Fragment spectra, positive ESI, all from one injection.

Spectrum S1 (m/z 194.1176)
strong (>30%): 194.118 [C11H16NO2+ (precursor)] 135.044 [C8H7O2+]
medium (5-30%): 58.066 [C3H8N+] 105.988 72.955
weak (<5%): 66.081
Annotation: Ion C11H16NO2+, likely [M+H]+ of C11H15NO2; structure open. RT 552 s.
Ranked candidates for C11H15NO2 [M+H]+: 1,3-Benzodioxolylbutanamine, CCC(N)Cc1ccc2c(c1)OCO2 (29%) | 3-[[ethyl(methyl)amino]methyl]benzoic acid, CCN(C)Cc1cccc(C(=O)O)c1 (3%) | something else (68%)

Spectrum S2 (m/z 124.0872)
strong (>30%): 124.087 [C6H10N3+ (precursor)]
weak (<5%): 83.061 [C4H7N2+] 107.061 [C6H7N2+]
Annotation: The ion is C6H10N3+. RT 670 s.

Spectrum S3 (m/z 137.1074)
strong (>30%): 137.107 [C8H13N2+ (precursor)]
weak (<5%): 109.076 [C6H9N2+] 56.050 [C3H6N+] 110.072 123.067 66.935
Annotation: Ion C8H13N2+, likely [M+H]+ of C8H12N2; structure open. RT 704 s.
Ranked candidates: 2-ethyl-3,5-dimethylpyrazine, CCc1ncc(C)nc1C as [M+H]+ (31%) | 5-ethyl-1,2-dimethylpyrimidin-1-ium, CCc1cnc(C)[n+](C)c1 as [M]+ (3%) | something else (66%)

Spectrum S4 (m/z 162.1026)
strong (>30%): 162.102 [C9H12N3+ (precursor)]
medium (5-30%): 122.071 [C6H8N3+]
weak (<5%): 121.076 [C7H9N2+] 122.084 [C7H10N2+•] 126.000 67.057
Annotation: The ion is C9H12N3+. RT 705 s.

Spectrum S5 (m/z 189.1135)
strong (>30%): 189.114 [C10H13N4+ (precursor)] 148.087 [C8H10N3+] 107.061 [C6H7N2+]
medium (5-30%): 172.087 [C10H10N3+] 149.071 147.092 [C9H11N2+]
weak (<5%): 148.112 80.949 106.905 149.108 [C9H13N2+] 147.932 149.082 [C7H9N4+] 173.083 [C9H9N4+] 168.963
Annotation: The ion is C10H13N4+. RT 707 s.

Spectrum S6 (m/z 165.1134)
strong (>30%): 124.087 [C6H10N3+] 165.113 [C8H13N4+ (precursor)] 148.087 [C8H10N3+] 83.061 [C4H7N2+]
medium (5-30%): 107.061 [C6H7N2+] 125.082 [C5H9N4+] 125.071 123.092 [C7H11N2+]
weak (<5%): 84.045 147.092
Annotation: The ion is C8H13N4+. RT 707 s.

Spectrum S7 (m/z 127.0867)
strong (>30%): 127.087 [C6H11N2O+ (precursor)] 59.061 [C2H7N2+] 85.077 [C4H9N2+]
medium (5-30%): 69.034 [C4H5O+] 86.097 58.066 [C3H8N+] 99.092 [C5H11N2+] 86.061 [C4H8NO+] 68.050 [C4H6N+] 86.035 83.061 [C4H7N2+] 84.081 [C5H10N+] 69.071 [C5H9+] 60.045 [C2H6NO+] 110.060 [C6H8NO+] 82.066 [C5H8N+] 85.040 [C3H5N2O+]
weak (<5%): 57.936 118.968 116.972 85.048 84.056 109.077 [C6H9N2+] 84.045 [C4H6NO+] 70.066 [C4H8N+] 110.097
Annotation: Ion C6H11N2O+, likely [M+H]+ of C6H10N2O; structure open. RT 707 s.
Ranked candidates for C6H10N2O [M+H]+: 2,4-dimethyl-4,5-dihydro-1H-pyrimidin-6-one, CC1=NC(C)CC(=O)N1 (45%) | 2-methyl-1,4,5,6-tetrahydro-1,3-diazepin-7-one, CC1=NCCCC(=O)N1 (6%) | something else (49%)

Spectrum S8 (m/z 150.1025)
strong (>30%): 150.102 [C8H12N3+ (precursor)]
medium (5-30%): 109.076 [C6H9N2+] 110.084 133.076 [C8H9N2+] 122.097 134.071 [C7H8N3+]
weak (<5%): 123.092 [C7H11N2+] 110.060 83.061 [C4H7N2+] 68.050 [C4H6N+] 69.045 [C3H5N2+] 93.045 [C5H5N2+] 108.081 [C7H10N+] 82.066 [C5H8N+] 95.061 [C5H7N2+] 108.905 107.073 96.068
Annotation: The ion is C8H12N3+. RT 708 s.

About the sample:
Organism or sample type: Rattus norvegicus
Mass spectrometer: Q Exactive
Study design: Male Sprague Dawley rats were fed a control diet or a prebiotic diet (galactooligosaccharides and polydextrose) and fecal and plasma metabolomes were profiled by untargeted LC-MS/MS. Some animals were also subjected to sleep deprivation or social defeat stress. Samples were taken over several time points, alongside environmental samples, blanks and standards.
Strain: Sprague Dawley
Sleep: ad libitum
Method: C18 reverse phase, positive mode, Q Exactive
Time: time point 4
Extract: methanol-water methanol-water (4:1)
Latitude and longitude as deposited: 42.06 N, 87.67 W
Material: blood plasma
Treatment: prebiotic diet (GOS and polydextrose)
Title: ONR Primary - Stool and Plasma
